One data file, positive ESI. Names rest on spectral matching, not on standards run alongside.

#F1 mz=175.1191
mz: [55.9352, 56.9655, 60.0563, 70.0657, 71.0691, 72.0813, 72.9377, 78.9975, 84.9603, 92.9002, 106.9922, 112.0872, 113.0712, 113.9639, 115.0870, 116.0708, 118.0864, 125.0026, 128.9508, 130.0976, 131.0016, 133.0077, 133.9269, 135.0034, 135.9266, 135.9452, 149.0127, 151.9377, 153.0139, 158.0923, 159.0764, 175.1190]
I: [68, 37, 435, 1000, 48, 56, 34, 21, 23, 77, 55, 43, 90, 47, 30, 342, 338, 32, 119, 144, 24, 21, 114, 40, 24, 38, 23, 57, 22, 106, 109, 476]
label: [null, null, null, "C4H8N+ loss of C2H7N3O2", null, "C4H10N+ loss of C2H5N3O2", null, null, null, null, null, "C5H10N3+ loss of CH5NO2", null, null, "C5H11N2O+ loss of CH4N2O", "C5H10NO2+ loss of CH5N3", null, null, null, "C5H12N3O+ loss of CH3NO", null, null, null, null, null, null, null, null, null, "C6H12N3O2+ loss of NH3", null, "precursor"]
Best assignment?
Tentative: Arginine (C6H14N4O2, [M+H]+), N=C(N)NCCCC(N)C(=O)O, or a close isomer. Belongs to Organic acids and derivatives > Carboxylic acids and derivatives. RT = 0.5 min

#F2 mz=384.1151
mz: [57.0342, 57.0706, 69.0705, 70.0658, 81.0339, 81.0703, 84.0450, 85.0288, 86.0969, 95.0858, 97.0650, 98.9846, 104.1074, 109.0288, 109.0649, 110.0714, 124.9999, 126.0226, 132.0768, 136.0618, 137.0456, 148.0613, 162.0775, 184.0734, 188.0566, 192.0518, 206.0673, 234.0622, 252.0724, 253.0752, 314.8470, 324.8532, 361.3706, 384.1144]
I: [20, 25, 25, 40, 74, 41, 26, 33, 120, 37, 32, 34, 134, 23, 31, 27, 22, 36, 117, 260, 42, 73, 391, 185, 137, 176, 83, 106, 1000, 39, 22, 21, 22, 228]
label: ["C3H5O+", null, null, null, null, null, null, "C4H5O2+", null, null, null, null, null, null, null, null, null, null, null, null, null, null, null, null, null, "C7H6N5O2+ loss of C7H12O6", null, null, null, null, null, null, null, "precursor"]
Annotation?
Formula C14H17N5O8, ion [M+H]+. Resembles S-N6-succinyladenosine (O=C(O)CC(Nc1ncnc2c1ncn2C1OC(CO)C(O)C1O)C(=O)O) but not peak for peak; possibly an isomer. Compound class: Purine nucleosides. RT = 0.6 min

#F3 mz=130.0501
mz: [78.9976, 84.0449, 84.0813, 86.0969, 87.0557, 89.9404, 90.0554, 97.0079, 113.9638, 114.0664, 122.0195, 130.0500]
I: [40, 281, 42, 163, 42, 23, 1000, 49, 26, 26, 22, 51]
label: [null, "C4H6NO+ loss of CH2O2", null, null, null, null, null, null, null, null, null, "precursor"]
Identity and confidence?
Ion formula C5H8NO3+; adduct and structure open. RT = 0.6 min.
Candidates for C5H7NO3 [M+H]+, with the chance of each: 13% Pyroglutamic acid, O=C1CCC(C(=O)O)N1 | 87% none of these

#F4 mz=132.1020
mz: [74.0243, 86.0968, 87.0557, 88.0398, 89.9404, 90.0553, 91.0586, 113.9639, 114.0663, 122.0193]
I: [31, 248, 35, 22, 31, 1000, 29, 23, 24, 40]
label: [null, "C5H12N+ loss of CH2O2", null, null, null, "C3H8NO2+ loss of C3H6", null, null, null, null]
Best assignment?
Ion C6H14NO2+, likely [M+H]+ of C6H13NO2; structure open. Class: Carboxylic acids and derivatives. RT = 0.8 min.
Candidates for C6H13NO2 [M+H]+, with the chance of each: 5% 2-(propan-2-ylamino)propanoic acid, CC(C)NC(C)C(=O)O | 5% Leucine, CC(C)CC(N)C(=O)O | 90% none of these

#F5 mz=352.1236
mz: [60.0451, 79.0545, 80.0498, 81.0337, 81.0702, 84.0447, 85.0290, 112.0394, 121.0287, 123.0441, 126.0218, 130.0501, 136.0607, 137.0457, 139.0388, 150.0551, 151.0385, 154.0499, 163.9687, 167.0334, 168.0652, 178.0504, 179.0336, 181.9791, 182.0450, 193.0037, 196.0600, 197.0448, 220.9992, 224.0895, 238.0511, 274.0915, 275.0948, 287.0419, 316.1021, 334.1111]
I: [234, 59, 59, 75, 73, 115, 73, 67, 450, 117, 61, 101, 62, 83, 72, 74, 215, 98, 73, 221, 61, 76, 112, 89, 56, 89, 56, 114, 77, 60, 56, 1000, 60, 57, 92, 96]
label: ["C2H6NO+", "C6H7+", "C5H6N+", "C5H5O+", "C6H9+", "C4H6NO+", "C4H5O2+", "C5H6NO2+", "C7H5O2+", "C7H7O2+", null, "C5H8NO3+", "C4H10NO4+", "C4H9O5+", "C7H7O3+", "C8H8NO2+", "C8H7O3+", "C7H8NO3+ loss of C6H14O7", null, "C8H7O4+ loss of C5H15NO6", "C8H10NO3+ loss of C5H12O7", "C9H8NO3+ loss of C4H14O7", "C9H7O4+ loss of C4H15NO6", null, "C8H8NO4+ loss of C5H14O6", null, null, null, null, null, null, null, null, null, "C13H18NO8+ loss of 2 H2O", null]
Identity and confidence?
Ion C13H22NO10+, likely [M+H]+ of C13H21NO10; structure open. RT = 0.8 min.
Candidates for C13H21NO10 [M+H]+, with the chance of each: 12% N-Acetyl-9-O-acetylneuraminic acid, CC(=O)NC1C(O)CC(O)(C(=O)O)OC1C(O)C(O)COC(C)=O | 6% CC(=O)NC1C(OC(C)=O)CC(O)(C(=O)O)OC1C(O)C(O)CO | 5% 7-O-Acetyl-N-acetylneuraminic acid, CC(=O)NC1C(O)CC(O)(C(=O)O)OC1C(OC(C)=O)C(O)CO | 77% none of these

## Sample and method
Organism: Mus musculus
Mass spectrometer: Q Exactive
Study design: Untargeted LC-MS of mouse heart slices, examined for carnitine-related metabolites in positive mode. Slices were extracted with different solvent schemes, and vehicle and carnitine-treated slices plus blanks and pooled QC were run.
Latitude and longitude as deposited: 35.19 N, 97.44 W
Method: C8 column, positive mode, Q Exactive
Extract: methanol-water (1:1)
Material: heart slices
Project: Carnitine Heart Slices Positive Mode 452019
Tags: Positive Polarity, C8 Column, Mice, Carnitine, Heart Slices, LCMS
